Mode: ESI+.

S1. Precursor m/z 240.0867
240.0866 26 precursor
224.0907 8
223.1078 5
212.1031 7
194.0816 11 C10H12NO3+ (loss of CH2O2)
141.0378 7
140.0345 100 C6H6NO3+
101.0598 21 C5H9O2+
84.0809 8 C5H10N+
55.0547 10 C4H7+
Likely formula C11H13NO5 ([M+H]+, ion C11H14NO5+). Class: Pyridines and derivatives. Confidence 0.95. It comes off at 22 s.

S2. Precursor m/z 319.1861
319.1863 100 precursor
301.1757 17 C14H25N2O5+ (loss of H2O)
219.1703 20 C10H23N2O3+
187.1444 23 C9H19N2O2+
172.1333 20 C9H18NO2+
132.1021 34 C6H14NO2+
130.0865 31 C6H12NO2+
86.0965 58 C5H12N+
84.0809 62 C5H10N+
72.0810 40 C4H10N+
Best ion formula, uncertain: C14H27N2O6+. Confidence 0.58. It comes off at 23 s.

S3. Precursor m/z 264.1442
247.1370 10
246.1335 75 C11H20NO5+ (loss of H2O)
228.1230 45 C11H18NO4+ (loss of 2 H2O)
218.1386 24 C10H20NO4+ (loss of CH2O2)
201.1319 12
200.1285 100 C10H18NO3+ (loss of CH2O2 + H2O)
182.1178 16 C10H16NO2+ (loss of CH6O4)
131.0579 17
122.0714 11
86.0965 28 C5H12N+
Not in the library, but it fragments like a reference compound (CC(C)CC(NC(C=O)C(O)C(O)C(O)CO)C(=O)O) offset by -30.0106 = -CH2O. So [M+H]+ of C11H21NO6. The formula is firmer than the structure. It comes off at 23 s.

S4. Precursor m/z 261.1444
261.1443 12 precursor
244.1543 4
148.0606 18 C5H10NO4+
130.0865 7 C6H12NO2+
130.0502 5 C5H8NO3+
129.1024 7 C6H13N2O+
87.0998 6
86.0965 100 C5H12N+
85.0285 6 C4H5O2+
84.0809 33 C5H10N+
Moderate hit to Leu-Glu, CC(C)CC(N)C(=O)NC(CCC(=O)O)C(=O)O; C11H20N2O5 as [M+H]+. The formula is firmer than the structure. It comes off at 24 s.

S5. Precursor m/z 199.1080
199.1080 83 precursor
181.1338 22
181.0973 49 C9H13N2O2+ (loss of H2O)
171.0877 28
155.0815 29 C7H11N2O2+ (loss of C2H4O)
153.1023 23 C8H13N2O+ (loss of CH2O2)
128.0708 23 C6H10NO2+ (loss of C3H5NO)
114.0664 19
84.0809 100 C5H10N+
70.0654 17 C4H8N+
Ion formula C9H15N2O3+; adduct and structure open. Confidence 0.98. It comes off at 24 s.

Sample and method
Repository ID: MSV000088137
